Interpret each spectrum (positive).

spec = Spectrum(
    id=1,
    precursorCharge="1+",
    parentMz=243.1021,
    peaks=[(243.1027,100.00,"C15H15O3+ (precursor)"),(189.0546,60.16,"C11H9O3+"),(201.0548,19.70,"C12H9O3+"),(175.0368,19.65),(131.0490,14.95,"C9H7O+"),(187.0379,12.39),(173.0594,11.08,"C11H9O2+"),(185.0594,8.21,"C12H9O2+"),(159.0421,7.48),(202.0582,5.65),(190.0621,5.49),(213.0542,5.44,"C13H9O3+"),(103.0540,5.02,"C8H7+"),(155.0860,4.81,"C12H11+"),(212.0854,4.60),(172.0539,4.39),(197.0610,4.34),(201.0909,3.71,"C13H13O2+"),(186.0735,3.66),(159.0793,3.56),(213.0869,3.56),(199.0301,3.45),(115.0549,3.34,"C9H7+"),(188.0723,3.24),(177.0533,3.19),(129.0694,3.14,"C10H9+"),(187.0778,3.14),(154.0747,2.93)]
)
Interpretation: Ion formula C15H15O3+; adduct and structure open. Class: Coumarins and derivatives. (p = 1.00). Retention time: 627 s.

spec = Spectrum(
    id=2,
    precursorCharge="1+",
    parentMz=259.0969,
    peaks=[(259.0978,100.00,"C15H15O4+ (precursor)"),(229.0489,16.42,"C13H9O4+"),(205.0498,7.67,"C11H9O4+"),(227.0712,7.55),(189.0543,5.64,"C11H9O3+"),(217.0513,4.39),(201.0549,4.00,"C12H9O3+"),(243.0654,2.54,"C14H11O4+"),(244.0740,2.51),(173.0592,2.37,"C11H9O2+"),(217.0857,1.83,"C13H13O3+"),(202.0286,1.75),(230.0529,1.75),(203.0366,1.62),(231.0627,1.51),(257.2621,1.51),(174.0295,1.46),(229.0836,1.40),(206.0563,1.17),(228.0740,1.11),(215.0746,1.10),(213.0566,1.09),(177.0560,1.04),(215.0330,1.00,"C12H7O4+"),(161.0591,0.95,"C10H9O2+"),(172.0802,0.86),(185.0598,0.85,"C12H9O2+"),(241.0809,0.78)]
)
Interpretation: C15H15O4+; most likely C15H14O4 as [M+H]+. No structure assigned. Class: Coumarins and derivatives. (p = 0.90). Retention time: 543 s.
Candidates for C15H14O4 [M+H]+, with the chance of each: Xanthoxyletin, COc1c2c(cc3oc(=O)ccc13)OC(C)(C)C=C2 (24%); 5-Methoxyseselin, COc1cc2c(c3oc(=O)ccc13)C=CC(C)(C)O2 (7%); something else (69%)

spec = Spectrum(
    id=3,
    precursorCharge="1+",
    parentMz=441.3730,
    peaks=[(423.3613,100.00,"C30H47O+"),(441.3736,68.36,"C30H49O2+ (precursor)"),(405.3509,52.59,"C30H45+"),(109.1009,29.76,"C8H13+"),(235.1705,28.64),(406.3549,28.39),(123.1174,23.96,"C9H15+"),(135.1157,18.96),(205.1954,17.81,"C15H25+"),(201.1639,17.59,"C15H21+"),(231.2116,15.65,"C17H27+"),(424.3711,15.31,"C30H48O+•"),(145.1027,14.79),(189.1651,14.79),(95.0844,14.69),(149.1326,14.40,"C11H17+"),(163.1472,14.28,"C12H19+"),(187.1506,12.63),(137.1316,11.95,"C10H17+"),(269.2233,11.95),(219.1764,11.72),(439.3229,10.64),(121.1020,10.58,"C9H13+"),(161.1344,10.47),(231.1762,10.41),(245.2281,9.91),(175.1508,9.67),(217.1938,9.62)]
)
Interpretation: C30H49O2+; most likely C30H48O2 as [M+H]+. No structure assigned. (p = 0.95). Retention time: 586 s.

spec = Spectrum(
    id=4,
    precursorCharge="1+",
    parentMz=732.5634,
    peaks=[(570.5082,100.00,"C34H68NO5+"),(571.5143,51.95),(552.4973,40.65,"C34H66NO4+"),(280.2625,25.15,"C18H34NO+"),(262.2528,22.36,"C18H32N+"),(553.4998,15.37),(298.2733,12.93,"C18H36NO2+"),(534.4914,11.60),(572.5131,10.90),(263.2552,9.83),(272.2621,3.23),(535.4941,3.16),(281.2662,3.01),(554.5035,2.96),(121.1023,2.94),(119.0857,2.81),(316.2829,2.62),(344.2824,2.55),(245.2236,2.22),(299.2820,2.16),(516.4832,2.16),(254.2457,2.09),(603.5374,2.05),(250.2528,2.03)]
)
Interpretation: C40H78NO10+; most likely C40H77NO10 as [M+H]+. No structure assigned. (p = 0.96). Retention time: 663 s.

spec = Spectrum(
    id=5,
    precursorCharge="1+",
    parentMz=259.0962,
    peaks=[(259.0968,100.00,"C15H15O4+ (precursor)"),(229.0503,16.44,"C13H9O4+"),(227.0696,8.27,"C14H11O3+"),(205.0495,7.54,"C11H9O4+"),(217.0494,5.55,"C12H9O4+"),(243.0671,4.92),(189.0535,4.63),(244.0731,4.31,"C14H12O4+•"),(161.0592,2.43,"C10H9O2+"),(230.0533,2.42),(177.0540,2.25,"C10H9O3+"),(202.0266,2.24,"C11H6O4+•"),(201.0552,2.18,"C12H9O3+"),(206.0530,2.18),(217.0856,1.37,"C13H13O3+"),(215.0689,1.36),(173.0595,1.24,"C11H9O2+"),(202.0606,1.23),(213.0564,1.18),(228.0741,1.00),(202.0848,0.96),(159.0429,0.93),(115.0561,0.92),(226.0612,0.90),(162.0641,0.83),(188.0467,0.75),(187.0367,0.74),(231.0607,0.68)]
)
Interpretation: Ion formula C15H15O4+; adduct and structure open. May be an in-source fragment. (p = 1.00). Retention time: 680 s.

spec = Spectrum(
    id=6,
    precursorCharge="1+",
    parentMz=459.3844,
    peaks=[(441.3733,100.00,"C30H49O2+"),(459.3809,38.45,"C30H51O3+ (precursor)"),(442.3771,25.90),(95.0856,19.63,"C7H11+"),(163.1473,18.93,"C12H19+"),(133.1000,16.15),(135.1185,14.98),(229.0878,14.64),(107.0844,14.28),(121.1024,13.94),(177.1629,12.78,"C13H21+"),(145.1011,12.31,"C11H13+"),(109.0995,12.19),(161.1376,11.61),(203.1799,11.61,"C15H23+"),(424.3690,10.92,"C30H48O+•"),(111.0785,10.46),(215.1772,10.46),(343.2607,10.46),(223.1674,9.64),(443.3839,9.41),(439.3617,8.94),(214.0610,8.59),(119.0872,8.48),(209.1544,7.90,"C13H21O2+"),(143.1070,7.78,"C8H15O2+"),(233.1913,7.78),(122.1067,7.55)]
)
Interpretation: Ion formula C30H51O3+; adduct and structure open. (p = 0.99). Retention time: 634 s.
Candidates for C30H50O3 [M+H]+, with the chance of each: soyasapogenol B, CC1(C)CC(O)C2(C)CCC3(C)C(=CCC4C5(C)CCC(O)C(C)(CO)C5CCC43C)C2C1 (7%); CC(C)CCCC(C)C1CCC2C3CC=C4CC(C(CO)C(=O)O)CCC4(C)C3CCC12C (5%); something else (88%)

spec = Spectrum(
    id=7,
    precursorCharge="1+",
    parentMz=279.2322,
    peaks=[(279.2328,100.00,"C18H31O2+ (precursor)"),(81.0697,61.04,"C6H9+"),(109.1013,48.02,"C8H13+"),(95.0855,39.82,"C7H11+"),(123.1171,39.79,"C9H15+"),(137.1322,16.86,"C10H17+"),(209.1533,8.93,"C13H21O2+"),(79.0544,6.93,"C6H7+"),(223.1700,6.60,"C14H23O2+"),(181.1232,5.83,"C11H17O2+"),(173.1332,5.66),(243.2099,5.48,"C18H27+"),(124.1210,5.08),(261.2193,4.95),(111.1155,4.82),(82.0717,4.80),(121.1019,4.71,"C9H13+"),(179.1427,4.60,"C12H19O+"),(237.1879,4.17),(135.1167,4.15,"C10H15+"),(125.0962,3.72,"C8H13O+"),(97.0997,3.55),(133.1004,3.51,"C10H13+"),(83.0856,3.49,"C6H11+"),(187.1477,3.38),(93.0700,3.29,"C7H9+"),(191.1439,3.25,"C13H19O+"),(96.0894,3.18)]
)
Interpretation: Ion formula C18H31O2+; adduct and structure open. Class: Fatty Acyls. (p = 1.00). Retention time: 531 s.

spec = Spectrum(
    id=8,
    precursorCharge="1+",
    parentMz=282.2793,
    peaks=[(282.2799,100.00,"C18H36NO+ (precursor)"),(265.2529,19.12,"C18H33O+"),(247.2389,14.86),(95.0856,7.75,"C7H11+"),(97.1000,6.53),(266.2537,6.44),(97.0650,5.61,"C6H9O+"),(114.0910,5.40,"C6H12NO+"),(111.1155,4.83),(248.2464,4.14),(191.1803,4.09),(212.1989,4.00),(128.1077,3.82,"C7H14NO+"),(93.0711,3.55),(79.0539,3.40,"C6H7+"),(100.0766,3.31,"C5H10NO+"),(121.1015,3.28,"C9H13+"),(111.0810,3.22,"C7H11O+"),(83.0854,3.04,"C6H11+"),(109.1049,2.92),(151.1474,2.92,"C11H19+"),(156.1405,2.83),(153.1306,2.68),(142.1221,2.53,"C8H16NO+"),(213.2084,2.51),(181.1575,2.39),(125.1320,2.33,"C9H17+"),(198.1819,2.33)]
)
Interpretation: Lipid FA 18:1 amide (C18H35NO, [M+H]+); chains and positions are not fixed. (p = 1.00). Retention time: 557 s.

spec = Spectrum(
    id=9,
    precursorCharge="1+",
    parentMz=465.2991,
    peaks=[(339.2904,100.00,"C21H39O3+"),(183.0424,98.34,"C5H12O5P+"),(340.2961,30.91),(155.0102,30.59,"C3H8O5P+"),(447.2876,27.29,"C23H44O6P+"),(311.2937,20.43,"C20H39O2+"),(98.9838,19.13,"H4O4P+"),(368.3494,15.08),(127.0147,11.40,"C2H8O4P+"),(201.0484,9.09),(95.0850,6.85,"C7H11+"),(184.0464,6.85),(448.2957,6.11),(81.0693,4.61,"C6H9+"),(123.1106,4.11),(463.3077,3.86),(185.0488,3.80),(369.3549,3.74),(297.0816,3.68),(463.2047,3.36),(299.0642,3.30),(178.1359,3.24),(350.7554,3.24),(207.1424,3.18),(312.3186,3.05),(350.2546,3.05),(85.0993,2.93),(167.0225,2.87)]
)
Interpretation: C23H46O7P+; most likely C23H45O7P as [M+H]+. No structure assigned. (p = 0.94). Retention time: 544 s.
Candidates for C23H45O7P [M+H]+, with the chance of each: CCCCCCCCC=CCCCCCCCC(=O)OCC(O)COP(=O)(O)OCC (50%); CCCCCCCCC=CCCCCCCCC(=O)OCC(O)COP(=O)(OC)OC (18%); something else (32%)

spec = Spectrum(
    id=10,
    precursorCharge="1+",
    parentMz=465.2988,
    peaks=[(339.2902,100.00,"C21H39O3+"),(340.2899,19.35),(183.0416,15.32,"C5H12O5P+"),(229.0833,5.06,"C7H18O6P+"),(201.0536,4.65),(155.0110,4.03,"C3H8O5P+"),(81.0686,3.73),(463.2762,3.54),(341.2963,3.51),(83.0856,3.32),(449.2686,3.13),(149.1343,3.05),(447.2894,2.99),(127.0152,2.91),(98.9847,2.88),(147.1181,2.07)]
)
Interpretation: C23H46O7P+; most likely C23H45O7P as [M+H]+. No structure assigned. Class: Glycerophospholipids. (p = 0.97). Retention time: 534 s.
Candidates for C23H45O7P [M+H]+, with the chance of each: CCCCCCCCC=CCCCCCCCC(=O)OCC(O)COP(=O)(O)OCC (48%); CCCCCCCCC=CCCCCCCCC(=O)OCC(O)COP(=O)(OC)OC (19%); something else (33%)

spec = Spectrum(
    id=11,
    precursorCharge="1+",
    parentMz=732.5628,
    peaks=[(570.5094,100.00,"C34H68NO5+"),(571.5135,31.47),(552.5000,30.15,"C34H66NO4+"),(262.2525,28.34,"C18H32N+"),(280.2639,26.05,"C18H34NO+"),(298.2733,11.96,"C18H36NO2+"),(553.5050,11.12),(534.4872,7.95,"C34H64NO3+"),(572.5157,7.75),(250.2494,5.24),(272.2618,5.20),(263.2357,4.27),(245.2247,3.41),(535.4937,3.37),(554.5092,3.10),(299.2797,3.03),(314.2718,2.62),(109.1019,2.58),(316.2844,2.55),(281.2609,2.31),(268.2661,2.17),(107.0852,2.10),(234.2177,2.10),(123.1147,2.03)]
)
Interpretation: C40H78NO10+; most likely C40H77NO10 as [M+H]+. No structure assigned. Class: Sphingolipids. (p = 0.96). Retention time: 661 s.

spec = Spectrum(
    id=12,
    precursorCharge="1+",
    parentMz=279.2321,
    peaks=[(279.2323,100.00,"C18H31O2+ (precursor)"),(95.0855,51.66,"C7H11+"),(109.1009,47.36,"C8H13+"),(81.0698,41.48,"C6H9+"),(123.1168,32.18,"C9H15+"),(137.1323,13.81,"C10H17+"),(261.2207,10.58,"C18H29O+"),(121.1008,6.78,"C9H13+"),(151.1488,6.00,"C11H19+"),(96.0891,5.65),(209.1530,5.53,"C13H21O2+"),(83.0854,5.07,"C6H11+"),(159.1183,5.04),(223.1697,5.04,"C14H23O2+"),(243.2107,4.91,"C18H27+"),(161.1323,4.75,"C12H17+"),(107.0860,4.46,"C8H11+"),(179.1452,4.39),(181.1230,4.28,"C11H17O2+"),(135.1172,4.17,"C10H15+"),(163.1486,4.06,"C12H19+"),(237.1863,3.95),(124.1201,3.93),(97.1024,3.21),(110.1042,3.21),(138.1374,3.08),(93.0702,2.92,"C7H9+"),(151.1118,2.88)]
)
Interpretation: Level 3: C18H30O2 | [M+H]+ | FA 18:3 or isomer. (fatty acid). Retention time: 530 s.

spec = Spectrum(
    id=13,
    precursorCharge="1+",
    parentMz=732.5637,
    peaks=[(570.5101,100.00,"C34H68NO5+"),(571.5147,42.63),(552.5012,27.73),(262.2533,13.94,"C18H32N+"),(280.2644,13.33,"C18H34NO+"),(553.5035,11.04),(572.5165,7.73),(534.4886,6.59,"C34H64NO3+"),(298.2728,5.98),(272.2597,3.17),(263.2408,2.38),(281.2675,2.29),(554.5092,2.17)]
)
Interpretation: C40H78NO10+; most likely C40H77NO10 as [M+H]+. No structure assigned. (p = 0.97). Retention time: 666 s.

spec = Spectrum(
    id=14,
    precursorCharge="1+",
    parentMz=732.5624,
    peaks=[(570.5092,100.00,"C34H68NO5+"),(571.5157,44.70),(552.4995,22.57,"C34H66NO4+"),(280.2614,21.44),(262.2538,15.52,"C18H32N+"),(553.4987,14.31,"C38H65O2+"),(572.5146,9.55),(534.4880,9.48,"C34H64NO3+"),(298.2741,8.12,"C18H36NO2+"),(263.2426,6.84),(245.2248,5.67),(95.0848,5.01,"C7H11+"),(133.1021,4.76,"C10H13+"),(314.2697,3.70),(313.1396,3.37),(250.2532,2.93),(516.4780,2.85),(316.2858,2.82),(90.0532,2.60),(299.2760,2.60),(135.1160,2.45),(554.5179,2.42),(535.4955,2.38),(729.3863,2.27),(603.5374,2.23),(121.1002,2.16),(229.0874,2.12),(326.1478,2.12)]
)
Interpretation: C40H78NO10+; most likely C40H77NO10 as [M+H]+. No structure assigned. Class: Sphingolipids. (p = 0.97). Retention time: 662 s.

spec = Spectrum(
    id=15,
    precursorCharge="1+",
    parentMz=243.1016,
    peaks=[(243.1022,100.00,"C15H15O3+ (precursor)"),(189.0550,64.60,"C11H9O3+"),(131.0486,36.72,"C9H7O+"),(187.0394,21.96,"C11H7O3+"),(159.0445,16.27,"C10H7O2+"),(201.0573,13.87),(141.0681,10.64),(175.0387,7.82,"C10H7O3+"),(155.0864,7.68,"C12H11+"),(117.0709,7.00),(115.0552,6.66),(213.0505,6.32),(190.0605,5.49),(173.0592,5.01,"C11H9O2+"),(215.0705,4.87,"C13H11O3+"),(145.0640,4.80,"C10H9O+"),(147.0414,4.67),(228.0714,4.60),(171.0502,4.46),(212.0729,4.46),(161.0617,4.25),(171.0842,4.25),(213.0925,3.91),(201.1003,3.57),(129.0757,3.30),(216.0767,2.95),(188.0706,2.81),(197.0328,2.75)]
)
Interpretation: Ion formula C15H15O3+; adduct and structure open. Class: Coumarins and derivatives. (p = 1.00). Retention time: 559 s.

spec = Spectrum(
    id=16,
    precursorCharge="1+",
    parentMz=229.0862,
    peaks=[(229.0864,100.00,"C14H13O3+ (precursor)"),(213.0551,12.06,"C13H9O3+"),(175.0395,10.47,"C10H7O3+"),(214.0617,8.59,"C13H10O3+•"),(159.0448,4.51,"C10H7O2+"),(187.0381,4.28,"C11H7O3+"),(155.0860,3.00,"C12H11+"),(211.0755,2.91,"C14H11O2+"),(185.0590,2.83,"C12H9O2+"),(131.0485,2.54,"C9H7O+"),(201.0907,2.48,"C13H13O2+"),(176.0413,2.34),(186.0669,2.16,"C12H10O2+•"),(157.0648,2.14,"C11H9O+"),(147.0432,1.97,"C9H7O2+"),(128.0617,1.65,"C10H8+•"),(215.0652,1.59),(129.0697,1.48,"C10H9+"),(145.1019,1.39,"C11H13+"),(188.0435,1.36),(187.0751,1.31,"C12H11O2+"),(158.0709,1.29),(169.0657,1.18,"C12H9O+"),(201.0559,1.13),(189.0576,1.12),(185.0976,1.11),(212.0831,1.06),(173.0951,1.02,"C12H13O+")]
)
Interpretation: Ion formula C14H13O3+; adduct and structure open. (p = 1.00). Retention time: 556 s.

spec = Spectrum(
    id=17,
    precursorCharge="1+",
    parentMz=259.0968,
    peaks=[(259.0975,100.00,"C15H15O4+ (precursor)"),(229.0497,17.20,"C13H9O4+"),(227.0718,11.10),(217.0497,8.22,"C12H9O4+"),(205.0503,8.15,"C11H9O4+"),(189.0547,5.08,"C11H9O3+"),(230.0551,3.92),(244.0735,2.81,"C14H12O4+•"),(243.0636,2.58),(161.0610,2.33),(213.0544,2.28,"C13H9O3+"),(201.0527,1.92),(229.0843,1.90),(173.0591,1.70,"C11H9O2+"),(171.0818,1.50),(203.0331,1.49,"C11H7O4+"),(215.0660,1.48),(202.0232,1.29),(231.1026,1.18),(228.0713,1.15),(202.0883,1.14),(231.0685,1.11),(146.0342,1.01),(177.0530,0.90),(202.0614,0.90),(188.0845,0.84),(215.0349,0.83),(217.0820,0.83)]
)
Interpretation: C15H15O4+; most likely C15H14O4 as [M+H]+. No structure assigned. Class: Coumarins and derivatives. (p = 0.90). Retention time: 644 s.
Candidates for C15H14O4 [M+H]+, with the chance of each: Xanthoxyletin, COc1c2c(cc3oc(=O)ccc13)OC(C)(C)C=C2 (24%); 5-Methoxyseselin, COc1cc2c(c3oc(=O)ccc13)C=CC(C)(C)O2 (7%); something else (69%)

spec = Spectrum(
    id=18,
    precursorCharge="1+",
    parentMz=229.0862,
    peaks=[(229.0864,100.00,"C14H13O3+ (precursor)"),(175.0395,13.00,"C10H7O3+"),(213.0540,10.10,"C13H9O3+"),(214.0619,6.79,"C13H10O3+•"),(187.0390,5.10,"C11H7O3+"),(159.0439,3.84,"C10H7O2+"),(185.0577,3.19),(211.0761,3.07,"C14H11O2+"),(176.0447,2.63),(187.0742,2.47),(155.0847,1.91,"C12H11+"),(186.0672,1.86,"C12H10O2+•"),(169.0614,1.62),(183.0783,1.61),(201.0918,1.51,"C13H13O2+"),(201.0561,1.45),(131.0478,1.35),(147.0450,1.31,"C9H7O2+"),(215.0661,1.21),(173.0607,1.20,"C11H9O2+"),(165.0723,1.14),(145.0652,1.06,"C10H9O+"),(129.0707,0.98,"C10H9+"),(173.0966,0.95,"C12H13O+"),(158.0740,0.93),(174.0998,0.91),(144.0547,0.88),(212.0734,0.86)]
)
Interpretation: C14H13O3+; most likely C14H12O3 as [M+H]+. No structure assigned. (p = 0.96). Retention time: 587 s.
Candidates for C14H12O3 [M+H]+, with the chance of each: Seselin, CC1(C)C=Cc2c(ccc3ccc(=O)oc23)O1 (19%); Xanthyletin, CC1(C)C=Cc2cc3ccc(=O)oc3cc2O1 (11%); something else (70%)

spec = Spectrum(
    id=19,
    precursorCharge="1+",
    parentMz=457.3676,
    peaks=[(439.3586,100.00,"C30H47O2+"),(457.3668,97.95,"C30H49O3+ (precursor)"),(411.3620,25.71,"C29H47O+"),(440.3591,25.44),(455.3489,17.05),(175.1493,16.80),(412.3655,15.53),(145.0983,13.49),(455.2255,13.11),(137.1317,10.18,"C10H17+"),(243.2099,9.67,"C18H27+"),(283.2420,9.54,"C21H31+"),(191.1764,9.29),(105.0686,9.16),(95.0842,9.03),(437.3383,9.03),(109.1000,8.27),(107.0846,8.01,"C8H11+"),(135.0821,7.64),(221.1544,7.51,"C14H21O2+"),(147.1125,7.25),(162.1415,7.12),(123.1173,6.74,"C9H15+"),(159.1147,6.74),(224.8829,6.74),(121.0996,6.36),(413.3369,6.36),(307.2289,6.11)]
)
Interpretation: Ion formula C30H49O3+; adduct and structure open. (p = 1.00). Retention time: 647 s.
Candidates for C30H48O3 [M+H]+, with the chance of each: Betulinic Acid, C=C(C)C1CCC2(C(=O)O)CCC3(C)C(CCC4C5(C)CCC(O)C(C)(C)C5CCC43C)C12 (7%); Oleanolic acid, CC1(C)CCC2(C(=O)O)CCC3(C)C(=CCC4C5(C)CCC(O)C(C)(C)C5CCC43C)C2C1 (6%); Masticadienolic acid, CC(=CCCC(C)C1CCC2(C)C3=CCC4C(C)(C)C(O)CCC4(C)C3CCC12C)C(=O)O (6%); Polpunonic acid, CC1C(=O)CCC2C1(C)CCC1C2(C)CCC2(C)C3CC(C)(C(=O)O)CCC3(C)CCC12C (5%); something else (76%)

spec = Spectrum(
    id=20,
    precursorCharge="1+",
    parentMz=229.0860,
    peaks=[(229.0873,100.00,"C14H13O3+ (precursor)"),(175.0392,14.40,"C10H7O3+"),(213.0548,11.05,"C13H9O3+"),(214.0635,6.70),(211.0754,3.94,"C14H11O2+"),(187.0402,3.92),(159.0446,3.73,"C10H7O2+"),(155.0854,2.78,"C12H11+"),(131.0489,2.65,"C9H7O+"),(185.0611,2.56),(129.0698,2.01,"C10H9+"),(176.0423,1.75),(201.0550,1.68,"C12H9O3+"),(183.0772,1.52),(187.0810,1.51),(147.0444,1.49,"C9H7O2+"),(197.0612,1.40),(169.0674,1.31),(173.0971,1.31),(200.0445,1.30),(188.0435,1.28),(145.1025,1.22),(170.0721,1.20),(173.0606,1.10,"C11H9O2+"),(132.0535,1.03),(212.0770,1.03),(158.0720,1.00),(201.0937,0.98)]
)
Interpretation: C14H13O3+; most likely C14H12O3 as [M+H]+. No structure assigned. (p = 0.96). Retention time: 589 s.
Candidates for C14H12O3 [M+H]+, with the chance of each: Seselin, CC1(C)C=Cc2c(ccc3ccc(=O)oc23)O1 (19%); Xanthyletin, CC1(C)C=Cc2cc3ccc(=O)oc3cc2O1 (11%); something else (70%)

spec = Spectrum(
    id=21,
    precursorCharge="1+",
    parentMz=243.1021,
    peaks=[(243.1023,100.00,"C15H15O3+ (precursor)"),(189.0553,61.91,"C11H9O3+"),(187.0384,27.98,"C11H7O3+"),(131.0490,23.74,"C9H7O+"),(201.0538,16.32,"C12H9O3+"),(159.0445,13.56,"C10H7O2+"),(175.0395,10.80,"C10H7O3+"),(173.0610,10.74),(199.0401,8.96),(213.0528,8.40),(190.0546,7.67),(213.0925,7.06),(128.0620,6.01),(185.0595,5.34,"C12H9O2+"),(177.0548,5.28,"C10H9O3+"),(215.0732,5.28),(159.0878,4.97),(167.0524,4.17),(121.0657,3.62,"C8H9O+"),(211.0748,3.50,"C14H11O2+"),(212.0777,3.50),(115.0499,3.38),(200.0782,2.88),(166.0866,2.76),(198.0634,2.45),(171.0470,2.39),(202.0532,2.39),(105.0666,2.33)]
)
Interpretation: Ion formula C15H15O3+; adduct and structure open. Class: Coumarins and derivatives. (p = 1.00). Retention time: 523 s.

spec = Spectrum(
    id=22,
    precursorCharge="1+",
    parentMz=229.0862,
    peaks=[(229.0865,100.00,"C14H13O3+ (precursor)"),(175.0383,10.78,"C10H7O3+"),(213.0540,7.95,"C13H9O3+"),(187.0404,7.63),(214.0627,6.83,"C13H10O3+•"),(159.0442,3.34,"C10H7O2+"),(211.0755,3.20,"C14H11O2+"),(131.0490,3.02,"C9H7O+"),(185.0593,2.93,"C12H9O2+"),(176.0425,2.34),(186.0649,1.94),(155.0855,1.92,"C12H11+"),(147.0444,1.88,"C9H7O2+"),(158.0723,1.73,"C11H10O+•"),(187.0751,1.64,"C12H11O2+"),(183.0792,1.64),(173.0939,1.43),(115.0525,1.41),(199.0374,1.35),(201.0533,1.26),(157.0647,1.21,"C11H9O+"),(145.0619,1.21),(173.0596,1.01,"C11H9O2+"),(171.0453,0.95),(227.0711,0.87),(143.0493,0.80,"C10H7O+"),(167.0849,0.77,"C13H11+"),(170.0725,0.76)]
)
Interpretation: C14H13O3+; most likely C14H12O3 as [M+H]+. No structure assigned. (p = 0.95). Retention time: 553 s.
Candidates for C14H12O3 [M+H]+, with the chance of each: Seselin, CC1(C)C=Cc2c(ccc3ccc(=O)oc23)O1 (19%); Xanthyletin, CC1(C)C=Cc2cc3ccc(=O)oc3cc2O1 (11%); something else (70%)

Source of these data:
Organism or sample type: Citrus sinensis
Acquired on: maXis 4G
Preparation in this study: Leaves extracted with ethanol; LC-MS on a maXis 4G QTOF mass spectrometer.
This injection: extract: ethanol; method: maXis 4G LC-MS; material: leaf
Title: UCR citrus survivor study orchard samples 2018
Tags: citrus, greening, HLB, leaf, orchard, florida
